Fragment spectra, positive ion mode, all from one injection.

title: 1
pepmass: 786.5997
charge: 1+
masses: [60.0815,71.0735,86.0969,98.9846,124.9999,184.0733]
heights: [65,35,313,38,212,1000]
PC 36:2, C44H84NO8P, [M+H]+; phosphatidylcholine by its class-specific fragments. Retention time: 476 s.
Peak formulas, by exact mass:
- 184.0733 C5H15NO4P+
- 124.9999 C2H6O4P+
- 86.0969 C5H12N+
- 60.0815 C3H10N+

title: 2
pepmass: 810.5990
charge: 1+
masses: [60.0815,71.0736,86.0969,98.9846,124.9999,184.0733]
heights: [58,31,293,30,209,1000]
PC 38:4, C46H84NO8P, [M+H]+; phosphatidylcholine by its class-specific fragments. Retention time: 479 s.
Peak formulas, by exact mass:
- 184.0733 C5H15NO4P+
- 124.9999 C2H6O4P+
- 86.0969 C5H12N+
- 60.0815 C3H10N+

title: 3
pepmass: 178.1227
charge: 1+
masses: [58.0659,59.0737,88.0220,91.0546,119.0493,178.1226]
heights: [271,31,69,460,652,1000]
Composition C11H16NO+; not identified further. Likely class: Benzene and substituted derivatives. Retention time: 484 s.
Structure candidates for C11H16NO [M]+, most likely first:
- (3-formylphenyl)methyl-trimethylazanium, C[N+](C)(C)Cc1cccc(C=O)c1 34%
- (2-formylphenyl)methyl-trimethylazanium, C[N+](C)(C)Cc1ccccc1C=O 27%
- trimethyl(phenacyl)azanium, C[N+](C)(C)CC(=O)c1ccccc1 16%
- (4-formylphenyl)methyl-trimethylazanium, C[N+](C)(C)Cc1ccc(C=O)cc1 4%
- none of these 19%
Peak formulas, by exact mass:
- 178.1226 precursor
- 119.0493 C8H7O+ (loss of C3H9N)
- 91.0546 C7H7+ (loss of C4H9NO)
- 58.0659 C3H8N+

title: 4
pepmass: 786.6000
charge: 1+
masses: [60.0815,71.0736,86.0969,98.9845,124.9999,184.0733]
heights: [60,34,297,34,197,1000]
Fragments are those of a phosphatidylcholine. Mass fits PC 36:2, C44H84NO8P, as [M+H]+. Sum composition; the individual chains are not resolved. Retention time: 487 s.
Peak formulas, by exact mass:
- 184.0733 C5H15NO4P+
- 124.9999 C2H6O4P+
- 86.0969 C5H12N+
- 60.0815 C3H10N+

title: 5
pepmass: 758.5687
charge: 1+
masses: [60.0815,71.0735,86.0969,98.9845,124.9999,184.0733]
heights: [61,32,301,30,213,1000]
PC 34:2, C42H80NO8P, [M+H]+; phosphatidylcholine by its class-specific fragments. Only the total of carbons and double bonds is known. Retention time: 487 s.
Peak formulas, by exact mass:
- 184.0733 C5H15NO4P+
- 124.9999 C2H6O4P+
- 86.0969 C5H12N+
- 60.0815 C3H10N+

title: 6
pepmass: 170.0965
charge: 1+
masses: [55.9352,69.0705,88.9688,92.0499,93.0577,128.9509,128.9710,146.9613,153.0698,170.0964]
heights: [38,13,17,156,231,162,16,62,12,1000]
Composition C12H12N+; not identified further. Likely class: Benzene and substituted derivatives. Retention time: 489 s.
Peak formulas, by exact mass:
- 170.0964 precursor
- 153.0698 C12H9+ (loss of NH3)
- 93.0577 C6H7N+•
- 92.0499 C6H6N+ (loss of C6H6)

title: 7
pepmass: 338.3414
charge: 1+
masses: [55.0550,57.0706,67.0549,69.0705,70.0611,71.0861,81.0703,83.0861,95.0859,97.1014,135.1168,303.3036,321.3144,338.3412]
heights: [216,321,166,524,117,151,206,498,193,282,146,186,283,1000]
Level 3: C22H43NO | [M+H]+ | FA 22:1 amide or isomer. Compound class: fatty acid amide. Retention time: 490 s.
Peak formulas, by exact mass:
- 338.3412 precursor
- 135.1168 C10H15+
- 97.1014 C7H13+
- 95.0859 C7H11+
- 83.0861 C6H11+
- 81.0703 C6H9+
- 71.0861 C5H11+
- 69.0705 C5H9+
- 67.0549 C5H7+
- 57.0706 C4H9+
- 55.0550 C4H7+

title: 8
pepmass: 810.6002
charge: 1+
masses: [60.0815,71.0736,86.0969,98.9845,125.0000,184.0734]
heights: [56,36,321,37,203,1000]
Lipid: PC 38:4 (C46H84NO8P, [M+H]+). Retention time: 491 s.
Peak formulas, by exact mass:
- 184.0734 C5H15NO4P+
- 125.0000 C2H6O4P+
- 86.0969 C5H12N+
- 60.0815 C3H10N+

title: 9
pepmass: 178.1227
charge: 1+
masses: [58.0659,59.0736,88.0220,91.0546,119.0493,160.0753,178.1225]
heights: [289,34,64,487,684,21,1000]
Composition C11H16NO+; not identified further. Likely class: Benzene and substituted derivatives. Retention time: 494 s.
Structure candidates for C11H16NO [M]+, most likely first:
- (3-formylphenyl)methyl-trimethylazanium, C[N+](C)(C)Cc1cccc(C=O)c1 34%
- (2-formylphenyl)methyl-trimethylazanium, C[N+](C)(C)Cc1ccccc1C=O 27%
- trimethyl(phenacyl)azanium, C[N+](C)(C)CC(=O)c1ccccc1 16%
- (4-formylphenyl)methyl-trimethylazanium, C[N+](C)(C)Cc1ccc(C=O)cc1 4%
- none of these 19%
Peak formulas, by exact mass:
- 178.1225 precursor
- 119.0493 C8H7O+ (loss of C3H9N)
- 91.0546 C7H7+ (loss of C4H9NO)
- 58.0659 C3H8N+

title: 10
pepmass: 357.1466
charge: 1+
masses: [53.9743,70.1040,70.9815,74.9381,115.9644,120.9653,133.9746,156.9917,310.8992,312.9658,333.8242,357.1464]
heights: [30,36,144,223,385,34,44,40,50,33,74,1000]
Unassigned. Retention time: 495 s.

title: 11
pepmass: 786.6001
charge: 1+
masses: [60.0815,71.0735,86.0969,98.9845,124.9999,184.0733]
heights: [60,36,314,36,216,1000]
Lipid: PC 36:2 (C44H84NO8P, [M+H]+). Retention time: 497 s.
Peak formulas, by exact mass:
- 184.0733 C5H15NO4P+
- 124.9999 C2H6O4P+
- 86.0969 C5H12N+
- 60.0815 C3H10N+

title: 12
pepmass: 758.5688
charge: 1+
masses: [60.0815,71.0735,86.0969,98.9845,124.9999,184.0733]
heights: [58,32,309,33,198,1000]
[M+H]+ of PC 34:2, C42H80NO8P (rule-based lipid annotation). Sum composition; the individual chains are not resolved. Retention time: 498 s.
Peak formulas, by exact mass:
- 184.0733 C5H15NO4P+
- 124.9999 C2H6O4P+
- 86.0969 C5H12N+
- 60.0815 C3H10N+

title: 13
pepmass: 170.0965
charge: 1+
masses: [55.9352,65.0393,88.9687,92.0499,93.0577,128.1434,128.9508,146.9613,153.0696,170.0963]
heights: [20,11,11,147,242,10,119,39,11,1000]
Composition C12H12N+; not identified further. Retention time: 500 s.
Peak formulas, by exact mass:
- 170.0963 precursor
- 153.0696 C12H9+ (loss of NH3)
- 93.0577 C6H7N+•
- 92.0499 C6H6N+ (loss of C6H6)
- 65.0393 C5H5+

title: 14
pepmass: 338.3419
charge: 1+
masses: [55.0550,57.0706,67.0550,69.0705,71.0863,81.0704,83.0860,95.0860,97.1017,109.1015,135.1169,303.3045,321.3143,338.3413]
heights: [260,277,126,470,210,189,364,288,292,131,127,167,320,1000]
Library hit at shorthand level: FA 22:1 amide | C22H43NO | [M+H]+. (fatty acid amide). Retention time: 501 s.
Peak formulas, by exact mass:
- 338.3413 precursor
- 303.3045 C22H39+ (loss of H2O + NH3)
- 135.1169 C10H15+
- 109.1015 C8H13+
- 97.1017 C7H13+
- 95.0860 C7H11+
- 83.0860 C6H11+
- 81.0704 C6H9+
- 71.0863 C5H11+
- 69.0705 C5H9+
- 57.0706 C4H9+
- 55.0550 C4H7+

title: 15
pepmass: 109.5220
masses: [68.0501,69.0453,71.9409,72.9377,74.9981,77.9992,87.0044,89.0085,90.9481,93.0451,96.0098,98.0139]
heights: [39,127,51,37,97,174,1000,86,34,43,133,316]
No confident match or formula. Retention time: 501 s.

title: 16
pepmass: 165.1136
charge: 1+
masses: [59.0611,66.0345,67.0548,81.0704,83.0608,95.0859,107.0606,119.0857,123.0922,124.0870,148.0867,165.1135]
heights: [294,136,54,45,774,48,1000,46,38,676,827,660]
Composition C8H13N4+; not identified further. Retention time: 501 s.
Peak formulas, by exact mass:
- 165.1135 precursor
- 148.0867 C8H10N3+ (loss of NH3)
- 124.0870 C6H10N3+ (loss of C2H3N)
- 107.0606 C6H7N2+ (loss of C2H6N2)
- 83.0608 C4H7N2+ (loss of C4H6N2)
- 81.0704 C6H9+ (loss of C2H4N4)
- 67.0548 C5H7+ (loss of C3H6N4)
- 66.0345 C4H4N+ (loss of C4H9N3)
- 59.0611 C2H7N2+

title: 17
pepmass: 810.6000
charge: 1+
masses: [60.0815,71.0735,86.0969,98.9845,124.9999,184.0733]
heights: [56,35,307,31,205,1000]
Fragments are those of a phosphatidylcholine. Mass fits PC 38:4, C46H84NO8P, as [M+H]+. Retention time: 502 s.
Peak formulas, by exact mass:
- 184.0733 C5H15NO4P+
- 124.9999 C2H6O4P+
- 86.0969 C5H12N+
- 60.0815 C3H10N+

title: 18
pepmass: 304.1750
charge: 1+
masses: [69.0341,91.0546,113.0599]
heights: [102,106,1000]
Composition C14H26NO6+; not identified further. Likely class: Carboxylic acids and derivatives. Retention time: 504 s.
Peak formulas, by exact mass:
- 113.0599 C6H9O2+
- 91.0546 C7H7+
- 69.0341 C4H5O+

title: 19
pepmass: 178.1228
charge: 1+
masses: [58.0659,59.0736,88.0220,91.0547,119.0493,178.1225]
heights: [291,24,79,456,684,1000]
Composition C11H16NO+; not identified further. Likely class: Benzene and substituted derivatives. Retention time: 505 s.
Structure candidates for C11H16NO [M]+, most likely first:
- (3-formylphenyl)methyl-trimethylazanium, C[N+](C)(C)Cc1cccc(C=O)c1 34%
- (2-formylphenyl)methyl-trimethylazanium, C[N+](C)(C)Cc1ccccc1C=O 27%
- trimethyl(phenacyl)azanium, C[N+](C)(C)CC(=O)c1ccccc1 16%
- (4-formylphenyl)methyl-trimethylazanium, C[N+](C)(C)Cc1ccc(C=O)cc1 4%
- none of these 19%
Peak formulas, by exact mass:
- 178.1225 precursor
- 119.0493 C8H7O+ (loss of C3H9N)
- 91.0547 C7H7+ (loss of C4H9NO)
- 58.0659 C3H8N+

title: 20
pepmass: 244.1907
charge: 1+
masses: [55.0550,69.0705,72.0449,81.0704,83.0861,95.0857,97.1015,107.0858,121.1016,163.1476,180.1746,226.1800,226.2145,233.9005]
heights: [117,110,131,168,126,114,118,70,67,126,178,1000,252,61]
Likely formula C13H25NO3 ([M+H]+, ion C13H26NO3+). Retention time: 505 s.
Structure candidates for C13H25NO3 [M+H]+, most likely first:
- CN(C)C(=O)CCCCCCCCCC(=O)O (in silico) 9%
- N-Undecanoylglycine, CCCCCCCCCCC(=O)NCC(=O)O 4%
- 12-formamidododecanoic acid, O=CNCCCCCCCCCCCC(=O)O 4%
- 12-(methylamino)-12-oxododecanoic acid, CNC(=O)CCCCCCCCCCC(=O)O 3%
- none of these 80%
Peak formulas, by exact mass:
- 226.1800 C13H24NO2+ (loss of H2O)
- 180.1746 C12H22N+ (loss of CH2O2 + H2O)
- 163.1476 C12H19+ (loss of CH7NO3)
- 121.1016 C9H13+
- 107.0858 C8H11+
- 97.1015 C7H13+
- 95.0857 C7H11+
- 83.0861 C6H11+
- 81.0704 C6H9+
- 72.0449 C3H6NO+
- 69.0705 C5H9+
- 55.0550 C4H7+

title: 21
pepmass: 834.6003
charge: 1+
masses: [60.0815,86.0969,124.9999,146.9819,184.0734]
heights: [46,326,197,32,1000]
Lipid PC 40:6 (C48H84NO8P, [M+H]+); chains and positions are not fixed. Retention time: 506 s.
Peak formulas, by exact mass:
- 184.0734 C5H15NO4P+
- 124.9999 C2H6O4P+
- 86.0969 C5H12N+
- 60.0815 C3H10N+

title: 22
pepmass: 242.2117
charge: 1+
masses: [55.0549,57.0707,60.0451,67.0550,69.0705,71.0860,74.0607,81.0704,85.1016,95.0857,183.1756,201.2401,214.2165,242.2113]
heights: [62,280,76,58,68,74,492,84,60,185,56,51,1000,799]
Composition C14H28NO2+; not identified further. Retention time: 508 s.
Peak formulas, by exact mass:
- 242.2113 precursor
- 214.2165 C13H28NO+ (loss of CO)
- 183.1756 C12H23O+ (loss of C2H5NO)
- 95.0857 C7H11+
- 85.1016 C6H13+
- 81.0704 C6H9+
- 74.0607 C3H8NO+
- 71.0860 C5H11+
- 69.0705 C5H9+
- 67.0550 C5H7+
- 60.0451 C2H6NO+
- 57.0707 C4H9+
- 55.0549 C4H7+

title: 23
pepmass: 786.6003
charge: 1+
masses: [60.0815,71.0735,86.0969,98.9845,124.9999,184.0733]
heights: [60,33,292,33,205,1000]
[M+H]+ of PC 36:2, C44H84NO8P (rule-based lipid annotation). Retention time: 508 s.
Peak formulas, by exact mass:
- 184.0733 C5H15NO4P+
- 124.9999 C2H6O4P+
- 86.0969 C5H12N+
- 60.0815 C3H10N+

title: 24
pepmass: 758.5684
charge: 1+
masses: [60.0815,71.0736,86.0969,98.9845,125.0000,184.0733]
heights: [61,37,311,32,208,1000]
Level 3: PC 34:2 | C42H80NO8P | [M+H]+. Retention time: 509 s.
Peak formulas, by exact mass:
- 184.0733 C5H15NO4P+
- 125.0000 C2H6O4P+
- 86.0969 C5H12N+
- 60.0815 C3H10N+

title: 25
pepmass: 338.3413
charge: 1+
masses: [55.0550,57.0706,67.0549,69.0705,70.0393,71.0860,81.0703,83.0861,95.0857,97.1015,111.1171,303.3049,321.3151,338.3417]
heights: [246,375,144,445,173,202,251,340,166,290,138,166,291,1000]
FA 22:1 amide, C22H43NO, [M+H]+ (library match). The chain is known only by its carbons and double bonds. Retention time: 511 s.
Peak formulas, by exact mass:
- 338.3417 precursor
- 321.3151 C22H41O+ (loss of NH3)
- 303.3049 C22H39+ (loss of H2O + NH3)
- 111.1171 C8H15+
- 97.1015 C7H13+
- 95.0857 C7H11+
- 83.0861 C6H11+
- 81.0703 C6H9+
- 71.0860 C5H11+
- 69.0705 C5H9+
- 67.0549 C5H7+
- 57.0706 C4H9+
- 55.0550 C4H7+

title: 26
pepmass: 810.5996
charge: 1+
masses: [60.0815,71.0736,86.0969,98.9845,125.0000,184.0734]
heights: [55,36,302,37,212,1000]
Fragments are those of a phosphatidylcholine. Mass fits PC 38:4, C46H84NO8P, as [M+H]+. Retention time: 513 s.
Peak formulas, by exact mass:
- 184.0734 C5H15NO4P+
- 125.0000 C2H6O4P+
- 86.0969 C5H12N+
- 60.0815 C3H10N+

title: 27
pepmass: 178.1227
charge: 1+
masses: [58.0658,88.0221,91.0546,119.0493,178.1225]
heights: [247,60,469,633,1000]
Composition C11H16NO+; not identified further. Retention time: 515 s.
Structure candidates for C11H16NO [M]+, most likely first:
- (3-formylphenyl)methyl-trimethylazanium, C[N+](C)(C)Cc1cccc(C=O)c1 34%
- (2-formylphenyl)methyl-trimethylazanium, C[N+](C)(C)Cc1ccccc1C=O 27%
- trimethyl(phenacyl)azanium, C[N+](C)(C)CC(=O)c1ccccc1 16%
- (4-formylphenyl)methyl-trimethylazanium, C[N+](C)(C)Cc1ccc(C=O)cc1 4%
- none of these 19%
Peak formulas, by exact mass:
- 178.1225 precursor
- 119.0493 C8H7O+ (loss of C3H9N)
- 91.0546 C7H7+ (loss of C4H9NO)
- 58.0658 C3H8N+

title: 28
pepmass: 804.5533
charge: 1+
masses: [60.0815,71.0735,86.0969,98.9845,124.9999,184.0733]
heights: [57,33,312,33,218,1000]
Level 3: PC 38:7 | C46H78NO8P | [M+H]+. Retention time: 515 s.
Peak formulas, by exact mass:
- 184.0733 C5H15NO4P+
- 124.9999 C2H6O4P+
- 86.0969 C5H12N+
- 60.0815 C3H10N+

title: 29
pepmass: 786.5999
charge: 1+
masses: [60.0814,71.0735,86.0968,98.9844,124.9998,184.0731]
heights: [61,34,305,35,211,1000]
Fragments are those of a phosphatidylcholine. Mass fits PC 36:2, C44H84NO8P, as [M+H]+. Only the total of carbons and double bonds is known. Retention time: 519 s.
Peak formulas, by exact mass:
- 184.0731 C5H15NO4P+
- 124.9998 C2H6O4P+
- 86.0968 C5H12N+
- 60.0814 C3H10N+

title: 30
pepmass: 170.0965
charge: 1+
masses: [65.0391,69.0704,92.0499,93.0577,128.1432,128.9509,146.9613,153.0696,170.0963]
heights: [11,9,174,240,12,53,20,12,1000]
Composition C12H12N+; not identified further. Likely class: Benzene and substituted derivatives. May be an in-source fragment. Retention time: 519 s.
Peak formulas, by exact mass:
- 170.0963 precursor
- 153.0696 C12H9+ (loss of NH3)
- 93.0577 C6H7N+•
- 92.0499 C6H6N+ (loss of C6H6)
- 65.0391 C5H5+

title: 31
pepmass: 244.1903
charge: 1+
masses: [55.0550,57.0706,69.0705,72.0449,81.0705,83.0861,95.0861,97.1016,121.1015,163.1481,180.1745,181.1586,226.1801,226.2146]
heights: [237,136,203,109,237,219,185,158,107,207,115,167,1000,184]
Likely formula C13H25NO3 ([M+H]+, ion C13H26NO3+). Likely class: Fatty Acyls. Retention time: 521 s.
Structure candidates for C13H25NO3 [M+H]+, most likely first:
- 13-amino-13-oxotridecanoic acid, NC(=O)CCCCCCCCCCCC(=O)O (in silico) 21%
- none of these 79%
Peak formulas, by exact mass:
- 226.1801 C13H24NO2+ (loss of H2O)
- 181.1586 C12H21O+ (loss of CH5NO2)
- 180.1745 C12H22N+ (loss of CH2O2 + H2O)
- 163.1481 C12H19+ (loss of CH7NO3)
- 121.1015 C9H13+
- 97.1016 C7H13+
- 95.0861 C7H11+
- 83.0861 C6H11+
- 81.0705 C6H9+
- 72.0449 C3H6NO+
- 69.0705 C5H9+
- 57.0706 C4H9+
- 55.0550 C4H7+

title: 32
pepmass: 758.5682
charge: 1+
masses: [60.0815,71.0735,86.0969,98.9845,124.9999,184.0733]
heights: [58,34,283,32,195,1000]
Level 3: PC 34:2 | C42H80NO8P | [M+H]+. Only the total of carbons and double bonds is known. Retention time: 522 s.
Peak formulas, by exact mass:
- 184.0733 C5H15NO4P+
- 124.9999 C2H6O4P+
- 86.0969 C5H12N+
- 60.0815 C3H10N+

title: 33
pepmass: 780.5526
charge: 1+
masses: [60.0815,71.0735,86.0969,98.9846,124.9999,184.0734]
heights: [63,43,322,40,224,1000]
Lipid: PC 36:5 (C44H78NO8P, [M+H]+). Retention time: 524 s.
Peak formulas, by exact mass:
- 184.0734 C5H15NO4P+
- 124.9999 C2H6O4P+
- 86.0969 C5H12N+
- 60.0815 C3H10N+

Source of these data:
Acquired on: Q Exactive
Run type: blank
Method: polar C18, positive mode, Q Exactive
Data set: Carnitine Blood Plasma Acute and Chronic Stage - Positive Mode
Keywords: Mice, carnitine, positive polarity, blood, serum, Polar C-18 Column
